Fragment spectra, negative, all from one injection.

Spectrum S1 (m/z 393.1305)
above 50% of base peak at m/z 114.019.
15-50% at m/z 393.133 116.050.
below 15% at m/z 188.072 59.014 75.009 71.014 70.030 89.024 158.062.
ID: Tentative composition C18H21N2O8-. Collision energy 27.5.
Assigned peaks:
59.014 C2H3O2-
70.030 C3H4NO-
71.014 C3H3O2-
75.009 C2H3O3-
89.024 C3H5O3-
114.019 C4H4NO3-
116.050 C8H6N-
188.072 C11H10NO2-
393.133 C18H21N2O8- precursor
Structure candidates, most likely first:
Z-Val-OSu, CC(C)C(NC(=O)OCc1ccccc1)C(=O)ON1C(=O)CCC1=O as [M+HCOO]- 0.30
CCC1(c2ccccc2)C(=O)NC(=O)N(C2OC(CO)C(O)C(O)C2O)C1=O as [M-H]- 0.11
CCCC(NC(=O)OCc1ccccc1)C(=O)ON1C(=O)CCC1=O as [M+HCOO]- 0.03
other 0.56

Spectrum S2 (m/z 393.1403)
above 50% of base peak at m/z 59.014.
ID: Ion formula C16H25O11-; adduct and structure open. Collision energy 27.5.
Assigned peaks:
59.014 C2H3O2-

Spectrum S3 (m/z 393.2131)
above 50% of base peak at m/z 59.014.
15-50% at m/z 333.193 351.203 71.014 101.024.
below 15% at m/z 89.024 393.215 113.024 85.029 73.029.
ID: Ion formula C18H33O9-; adduct and structure open. Likely class: Fatty Acyls. Collision energy 27.5.
Assigned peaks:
59.014 C2H3O2-
71.014 C3H3O2-
73.029 C3H5O2-
85.029 C4H5O2-
89.024 C3H5O3-
101.024 C4H5O3-
113.024 C5H5O3-
333.193 C16H29O7- (C2H4O2 lost)
351.203 C16H31O8- (C2H2O lost)
393.215 C18H33O9- precursor

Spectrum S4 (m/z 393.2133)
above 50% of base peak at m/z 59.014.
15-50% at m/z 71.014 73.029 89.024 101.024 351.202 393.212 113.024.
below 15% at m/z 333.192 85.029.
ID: Ion formula C18H33O9-; adduct and structure open. Likely class: Fatty Acyls. Collision energy 27.5.
Assigned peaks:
59.014 C2H3O2-
71.014 C3H3O2-
73.029 C3H5O2-
85.029 C4H5O2-
89.024 C3H5O3-
101.024 C4H5O3-
113.024 C5H5O3-
333.192 C16H29O7- (C2H4O2 lost)
351.202 C16H31O8- (C2H2O lost)
393.212 C18H33O9- precursor

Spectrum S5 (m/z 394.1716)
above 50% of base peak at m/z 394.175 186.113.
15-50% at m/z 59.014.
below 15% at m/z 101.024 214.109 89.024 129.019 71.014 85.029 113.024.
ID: Tentative composition C16H28NO10-. Collision energy 27.5.
Assigned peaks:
59.014 C2H3O2-
71.014 C3H3O2-
85.029 C4H5O2-
89.024 C3H5O3-
101.024 C4H5O3-
113.024 C5H5O3-
129.019 C5H5O4-
186.113 C9H16NO3-
214.109 C10H16NO4- (C6H12O6 lost)
394.175 C16H28NO10- precursor

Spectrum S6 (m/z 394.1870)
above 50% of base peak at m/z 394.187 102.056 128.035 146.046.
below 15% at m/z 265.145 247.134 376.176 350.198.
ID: Likely formula C20H29NO7 ([M-H]-, ion C20H28NO7-). Likely class: Carboxylic acids and derivatives. Collision energy 27.5.
Assigned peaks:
102.056 C4H8NO2-
128.035 C5H6NO3-
146.046 C5H8NO4-
247.134 C15H19O3- (C5H9NO4 lost)
265.145 C15H21O4- (C5H7NO3 lost)
394.187 C20H28NO7- precursor

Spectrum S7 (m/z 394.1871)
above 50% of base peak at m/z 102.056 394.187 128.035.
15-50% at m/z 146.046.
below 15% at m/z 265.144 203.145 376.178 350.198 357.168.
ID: Likely formula C20H29NO7 ([M-H]-, ion C20H28NO7-). Likely class: Carboxylic acids and derivatives. Collision energy 27.5.
Assigned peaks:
102.056 C4H8NO2-
128.035 C5H6NO3-
146.046 C5H8NO4-
394.187 C20H28NO7- precursor

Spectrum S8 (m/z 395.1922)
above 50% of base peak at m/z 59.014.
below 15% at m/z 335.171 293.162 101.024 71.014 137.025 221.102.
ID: Tentative composition C17H31O10-. Collision energy 27.5.
Assigned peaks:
59.014 C2H3O2-
71.014 C3H3O2-
101.024 C4H5O3-
293.162 C13H25O7- (C4H6O3 lost)
335.171 C15H27O8- (C2H4O2 lost)

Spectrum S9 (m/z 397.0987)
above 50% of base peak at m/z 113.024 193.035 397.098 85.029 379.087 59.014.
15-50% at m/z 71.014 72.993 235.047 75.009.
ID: Likely formula C14H22O13 ([M-H]-, ion C14H21O13-). Collision energy 27.5.
Assigned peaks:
59.014 C2H3O2-
71.014 C3H3O2-
72.993 C2HO3-
75.009 C2H3O3-
85.029 C4H5O2-
113.024 C5H5O3-
193.035 C6H9O7-
235.047 C8H11O8- (C6H10O5 lost)
397.098 C14H21O13- precursor
Structure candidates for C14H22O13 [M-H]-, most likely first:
CC(=O)OCC1OC(O)C(O)C(O)C1OC1OC(C(=O)O)C(O)C(O)C1O 0.10
CC(=O)OC1C(O)C(O)OC(COC2OC(C(=O)O)C(O)C(O)C2O)C1O (in silico) 0.04
other 0.86

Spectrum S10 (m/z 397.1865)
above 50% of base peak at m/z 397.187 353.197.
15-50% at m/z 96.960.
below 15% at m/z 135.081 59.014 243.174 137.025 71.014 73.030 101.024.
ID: Likely formula C20H30O8 ([M-H]-, ion C20H29O8-). Collision energy 27.5.
Assigned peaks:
59.014 C2H3O2-
71.014 C3H3O2-
73.030 C3H5O2-
135.081 C9H11O-
137.025 C7H5O3-
353.197 C19H29O6- (CO2 lost)
397.187 C20H29O8- precursor

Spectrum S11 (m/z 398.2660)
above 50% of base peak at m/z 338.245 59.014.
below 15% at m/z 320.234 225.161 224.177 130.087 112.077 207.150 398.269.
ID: Tentative composition C20H36N3O5-. Collision energy 27.5.
Assigned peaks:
59.014 C2H3O2-
130.087 C6H12NO2-
224.177 C12H22N3O- (C8H14O4 lost)
225.161 C12H21N2O2- (C8H15NO3 lost)
320.234 C18H30N3O2- (C2H6O3 lost)
338.245 C18H32N3O3- (C2H4O2 lost)
398.269 C20H36N3O5- precursor

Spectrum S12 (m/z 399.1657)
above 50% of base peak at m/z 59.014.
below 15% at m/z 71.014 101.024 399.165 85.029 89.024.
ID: Ion formula C19H27O9-; adduct and structure open. Collision energy 27.5.
Assigned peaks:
59.014 C2H3O2-
71.014 C3H3O2-
101.024 C4H5O3-
399.165 C19H27O9- precursor

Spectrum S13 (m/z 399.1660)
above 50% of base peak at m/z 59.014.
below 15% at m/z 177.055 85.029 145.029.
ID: Ion formula C19H27O9-; adduct and structure open. Collision energy 27.5.
Assigned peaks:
59.014 C2H3O2-
177.055 C10H9O3-

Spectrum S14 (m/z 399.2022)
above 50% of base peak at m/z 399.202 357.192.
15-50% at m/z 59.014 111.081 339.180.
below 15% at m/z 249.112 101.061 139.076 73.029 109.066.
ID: Ion formula C20H31O8-; adduct and structure open. Collision energy 27.5.
Assigned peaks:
59.014 C2H3O2-
73.029 C3H5O2-
101.061 C5H9O2-
109.066 C7H9O-
111.081 C7H11O-
139.076 C8H11O2-
357.192 C18H29O7- (C2H2O lost)
399.202 C20H31O8- precursor

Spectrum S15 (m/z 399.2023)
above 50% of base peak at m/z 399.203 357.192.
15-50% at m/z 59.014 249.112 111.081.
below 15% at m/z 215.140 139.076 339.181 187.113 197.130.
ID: Ion formula C20H31O8-; adduct and structure open. Collision energy 27.5.
Assigned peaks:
59.014 C2H3O2-
111.081 C7H11O-
139.076 C8H11O2-
187.113 C13H15O-
339.181 C18H27O6- (C2H4O2 lost)
357.192 C18H29O7- (C2H2O lost)
399.203 C20H31O8- precursor

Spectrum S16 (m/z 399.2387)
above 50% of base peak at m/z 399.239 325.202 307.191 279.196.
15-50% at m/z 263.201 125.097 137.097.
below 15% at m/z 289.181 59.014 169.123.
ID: Ion formula C21H35O7-; adduct and structure open. Likely class: Fatty Acyls. Collision energy 27.5.
Assigned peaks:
59.014 C2H3O2-
125.097 C8H13O-
137.097 C9H13O-
169.123 C10H17O2-
263.201 C17H27O2- (C4H8O5 lost)
279.196 C17H27O3- (C4H8O4 lost)
289.181 C18H25O3- (C3H10O4 lost)
307.191 C18H27O4- (C3H8O3 lost)
325.202 C18H29O5- (C3H6O2 lost)
399.239 C21H35O7- precursor

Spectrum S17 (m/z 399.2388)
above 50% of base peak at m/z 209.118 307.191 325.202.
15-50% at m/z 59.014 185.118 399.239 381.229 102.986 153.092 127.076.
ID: Ion formula C21H35O7-; adduct and structure open. Collision energy 27.5.
Assigned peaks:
59.014 C2H3O2-
127.076 C7H11O2-
153.092 C9H13O2-
185.118 C10H17O3-
209.118 C12H17O3- (C9H18O4 lost)
307.191 C18H27O4- (C3H8O3 lost)
325.202 C18H29O5- (C3H6O2 lost)
381.229 C21H33O6- (H2O lost)
399.239 C21H35O7- precursor

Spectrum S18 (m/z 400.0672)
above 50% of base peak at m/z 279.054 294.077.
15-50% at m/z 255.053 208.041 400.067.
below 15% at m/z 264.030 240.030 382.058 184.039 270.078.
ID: Tentative composition C19H14NO9-. Collision energy 27.5.
Assigned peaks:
255.053 C14H9NO4-•
270.078 C15H12NO4- (C4H2O5 lost)
279.054 C16H9NO4-•
294.077 C17H12NO4- (C2H2O5 lost)
382.058 C19H12NO8- (H2O lost)
400.067 C19H14NO9- precursor

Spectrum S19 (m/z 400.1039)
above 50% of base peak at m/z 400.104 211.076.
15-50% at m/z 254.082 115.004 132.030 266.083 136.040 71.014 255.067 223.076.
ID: Likely formula C20H19NO8 ([M-H]-, ion C20H18NO8-). Collision energy 27.5.
Assigned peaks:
71.014 C3H3O2-
115.004 C4H3O4-
132.030 C4H6NO4-
136.040 C7H6NO2-
211.076 C14H11O2- (C6H7NO6 lost)
223.076 C15H11O2- (C5H7NO6 lost)
254.082 C15H12NO3- (C5H6O5 lost)
255.067 C15H11O4- (C5H7NO4 lost)
266.083 C16H12NO3- (C4H6O5 lost)
400.104 C20H18NO8- precursor
Structure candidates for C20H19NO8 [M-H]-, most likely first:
O=C(O)CC(NC(=O)c1ccc2c(c1)C(CO)C(c1ccc(O)cc1)O2)C(=O)O (in silico) 0.19
other 0.81

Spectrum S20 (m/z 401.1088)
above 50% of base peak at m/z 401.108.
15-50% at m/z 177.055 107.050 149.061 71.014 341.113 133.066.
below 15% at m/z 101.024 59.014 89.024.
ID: Likely formula C17H22O11 ([M-H]-, ion C17H21O11-). Collision energy 27.5.
Assigned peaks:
59.014 C2H3O2-
71.014 C3H3O2-
89.024 C3H5O3-
101.024 C4H5O3-
107.050 C7H7O-
133.066 C9H9O-
149.061 C9H9O2-
177.055 C10H9O3-
401.108 C17H21O11- precursor

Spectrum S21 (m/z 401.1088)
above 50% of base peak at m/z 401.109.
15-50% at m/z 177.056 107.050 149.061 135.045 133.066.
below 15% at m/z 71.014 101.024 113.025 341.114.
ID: Likely formula C17H22O11 ([M-H]-, ion C17H21O11-). Collision energy 27.5.
Assigned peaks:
71.014 C3H3O2-
101.024 C4H5O3-
107.050 C7H7O-
113.025 C5H5O3-
133.066 C9H9O-
135.045 C8H7O2-
149.061 C9H9O2-
177.056 C10H9O3-
401.109 C17H21O11- precursor

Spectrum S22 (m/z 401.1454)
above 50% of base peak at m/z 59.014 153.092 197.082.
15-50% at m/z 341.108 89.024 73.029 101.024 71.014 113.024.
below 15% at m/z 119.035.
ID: Likely formula C18H26O10 ([M-H]-, ion C18H25O10-). Likely class: Prenol lipids. Collision energy 27.5.
Assigned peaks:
59.014 C2H3O2-
71.014 C3H3O2-
73.029 C3H5O2-
89.024 C3H5O3-
101.024 C4H5O3-
113.024 C5H5O3-
119.035 C4H7O4-
153.092 C9H13O2-
197.082 C10H13O4-

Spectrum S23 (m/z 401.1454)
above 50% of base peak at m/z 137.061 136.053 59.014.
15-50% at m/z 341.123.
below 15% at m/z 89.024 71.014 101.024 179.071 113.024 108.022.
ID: Ion formula C18H25O10-; adduct and structure open. Collision energy 27.5.
Assigned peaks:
59.014 C2H3O2-
71.014 C3H3O2-
89.024 C3H5O3-
101.024 C4H5O3-
113.024 C5H5O3-
136.053 C8H8O2-•
137.061 C8H9O2-
179.071 C10H11O3-

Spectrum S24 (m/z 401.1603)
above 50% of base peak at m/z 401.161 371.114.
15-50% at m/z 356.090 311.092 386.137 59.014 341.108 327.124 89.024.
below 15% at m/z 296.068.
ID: Ion formula C22H25O7-; adduct and structure open. Collision energy 27.5.
Assigned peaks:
59.014 C2H3O2-
89.024 C3H5O3-
311.092 C18H15O5- (C4H10O2 lost)
327.124 C19H19O5- (C3H6O2 lost)
371.114 C20H19O7- (C2H6 lost)
386.137 C21H22O7-•
401.161 C22H25O7- precursor

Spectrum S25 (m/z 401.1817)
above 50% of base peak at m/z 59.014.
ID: Ion formula C19H29O9-; adduct and structure open. Collision energy 27.5.
Assigned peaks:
59.014 C2H3O2-

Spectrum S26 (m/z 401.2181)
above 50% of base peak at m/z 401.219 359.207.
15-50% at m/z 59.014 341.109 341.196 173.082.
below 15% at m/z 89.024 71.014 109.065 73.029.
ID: Ion formula C20H33O8-; adduct and structure open. Collision energy 27.5.
Assigned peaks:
59.014 C2H3O2-
71.014 C3H3O2-
73.029 C3H5O2-
89.024 C3H5O3-
109.065 C7H9O-
173.082 C8H13O4-
359.207 C18H31O7- (C2H2O lost)
401.219 C20H33O8- precursor

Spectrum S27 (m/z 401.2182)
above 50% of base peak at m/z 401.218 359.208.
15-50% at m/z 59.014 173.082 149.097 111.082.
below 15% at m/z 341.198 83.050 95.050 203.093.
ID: Ion formula C20H33O8-; adduct and structure open. Collision energy 27.5.
Assigned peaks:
59.014 C2H3O2-
83.050 C5H7O-
95.050 C6H7O-
111.082 C7H11O-
149.097 C10H13O-
173.082 C8H13O4-
203.093 C9H15O5- (C11H18O3 lost)
341.198 C18H29O6- (C2H4O2 lost)
359.208 C18H31O7- (C2H2O lost)
401.218 C20H33O8- precursor

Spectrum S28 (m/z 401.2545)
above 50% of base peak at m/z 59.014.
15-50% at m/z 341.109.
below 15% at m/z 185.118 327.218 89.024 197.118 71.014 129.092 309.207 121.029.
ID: Ion formula C21H37O7-; adduct and structure open. Collision energy 27.5.
Assigned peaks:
59.014 C2H3O2-
71.014 C3H3O2-
89.024 C3H5O3-
121.029 C7H5O2-
129.092 C7H13O2-
185.118 C10H17O3-
197.118 C11H17O3-
309.207 C18H29O4- (C3H8O3 lost)
327.218 C18H31O5- (C3H6O2 lost)

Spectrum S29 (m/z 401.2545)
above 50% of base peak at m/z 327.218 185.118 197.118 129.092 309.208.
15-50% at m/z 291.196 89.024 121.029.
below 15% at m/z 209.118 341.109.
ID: Ion formula C21H37O7-; adduct and structure open. Likely class: Fatty Acyls. Collision energy 27.5.
Assigned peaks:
89.024 C3H5O3-
121.029 C7H5O2-
129.092 C7H13O2-
185.118 C10H17O3-
197.118 C11H17O3-
209.118 C12H17O3- (C9H20O4 lost)
291.196 C18H27O3- (C3H10O4 lost)
309.208 C18H29O4- (C3H8O3 lost)
327.218 C18H31O5- (C3H6O2 lost)

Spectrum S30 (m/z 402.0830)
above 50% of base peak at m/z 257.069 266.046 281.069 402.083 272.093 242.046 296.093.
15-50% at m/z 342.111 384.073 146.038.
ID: Tentative composition C19H16NO9-. Collision energy 27.5.
Assigned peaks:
146.038 C9H6O2-•
242.046 C13H8NO4- (C6H8O5 lost)
257.069 C14H11NO4-•
266.046 C15H8NO4- (C4H8O5 lost)
272.093 C15H14NO4- (C4H2O5 lost)
281.069 C16H11NO4-•
296.093 C17H14NO4- (C2H2O5 lost)
384.073 C19H14NO8- (H2O lost)
402.083 C19H16NO9- precursor

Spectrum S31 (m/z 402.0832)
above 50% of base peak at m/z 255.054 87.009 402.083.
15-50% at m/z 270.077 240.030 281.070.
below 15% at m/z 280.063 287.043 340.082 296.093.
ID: Tentative composition C19H16NO9-. Collision energy 27.5.
Assigned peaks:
87.009 C3H3O3-
255.054 C14H9NO4-•
270.077 C15H12NO4- (C4H4O5 lost)
280.063 C16H10NO4- (C3H6O5 lost)
281.070 C16H11NO4-•
296.093 C17H14NO4- (C2H2O5 lost)
340.082 C18H14NO6- (CH2O3 lost)
402.083 C19H16NO9- precursor

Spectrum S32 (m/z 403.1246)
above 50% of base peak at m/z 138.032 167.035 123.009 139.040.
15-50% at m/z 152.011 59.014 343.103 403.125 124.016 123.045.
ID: Ion formula C17H23O11-; adduct and structure open. Collision energy 27.5.
Assigned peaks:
59.014 C2H3O2-
123.045 C7H7O2-
124.016 C6H4O3-•
138.032 C7H6O3-•
139.040 C7H7O3-
152.011 C7H4O4-•
167.035 C8H7O4-
403.125 C17H23O11- precursor

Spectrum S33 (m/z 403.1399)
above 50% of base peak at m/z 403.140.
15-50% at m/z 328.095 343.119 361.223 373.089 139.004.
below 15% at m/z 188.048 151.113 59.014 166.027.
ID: Ion formula C21H23O8-; adduct and structure open. Likely class: Furanoid lignans. Collision energy 27.5.
Assigned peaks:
59.014 C2H3O2-
151.113 C10H15O-
166.027 C8H6O4-•
188.048 C11H8O3-•
328.095 C18H16O6-•
343.119 C19H19O6- (C2H4O2 lost)
403.140 C21H23O8- precursor

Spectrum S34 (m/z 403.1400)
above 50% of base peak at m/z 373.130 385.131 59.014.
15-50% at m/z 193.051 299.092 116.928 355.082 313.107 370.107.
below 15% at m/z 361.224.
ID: Likely formula C21H24O8 ([M-H]-, ion C21H23O8-). Collision energy 27.5.
Assigned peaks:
59.014 C2H3O2-
193.051 C10H9O4-
299.092 C17H15O5- (C4H8O3 lost)
355.082 C19H15O7- (C2H8O lost)
370.107 C20H18O7-•
373.130 C20H21O7- (CH2O lost)
385.131 C21H21O7- (H2O lost)
Structure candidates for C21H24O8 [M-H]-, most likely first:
Nitidanin, COc1cc(C2Oc3cc(C=CCO)cc(OC)c3OC2CO)cc(OC)c1O 0.46
C=CC(O)c1cc(OC)c2c(c1)OC(c1cc(OC)c(O)c(OC)c1)C(CO)O2 0.04
other 0.50

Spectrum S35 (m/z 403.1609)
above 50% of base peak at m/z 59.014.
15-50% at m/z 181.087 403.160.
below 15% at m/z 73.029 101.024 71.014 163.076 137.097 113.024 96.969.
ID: Ion formula C18H27O10-; adduct and structure open. Collision energy 27.5.
Assigned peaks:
59.014 C2H3O2-
71.014 C3H3O2-
73.029 C3H5O2-
101.024 C4H5O3-
113.024 C5H5O3-
137.097 C9H13O-
163.076 C10H11O2-
181.087 C10H13O3-
403.160 C18H27O10- precursor

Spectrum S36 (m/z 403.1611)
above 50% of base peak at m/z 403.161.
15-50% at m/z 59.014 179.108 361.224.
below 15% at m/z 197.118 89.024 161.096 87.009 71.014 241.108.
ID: Likely formula C18H28O10 ([M-H]-, ion C18H27O10-). Collision energy 27.5.
Assigned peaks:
59.014 C2H3O2-
71.014 C3H3O2-
87.009 C3H3O3-
89.024 C3H5O3-
179.108 C11H15O2-
197.118 C11H17O3-
241.108 C12H17O5- (C6H10O5 lost)
403.161 C18H27O10- precursor

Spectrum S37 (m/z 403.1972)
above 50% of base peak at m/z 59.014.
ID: Ion formula C19H31O9-; adduct and structure open. Collision energy 27.5.
Assigned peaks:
59.014 C2H3O2-

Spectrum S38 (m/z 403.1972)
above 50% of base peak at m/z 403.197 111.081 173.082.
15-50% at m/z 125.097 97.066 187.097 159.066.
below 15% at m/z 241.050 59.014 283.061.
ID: Ion formula C19H31O9-; adduct and structure open. Likely class: Glycerolipids. Collision energy 27.5.
Assigned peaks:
59.014 C2H3O2-
97.066 C6H9O-
111.081 C7H11O-
125.097 C8H13O-
159.066 C7H11O4-
173.082 C8H13O4-
187.097 C9H15O4-
403.197 C19H31O9- precursor

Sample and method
Organism listed for the study: Selaginella moellendorffii
Instrument: Q Exactive
Project: Reference metabolome of Selaginella moellendorffii, several tissues, redundant spectra removed
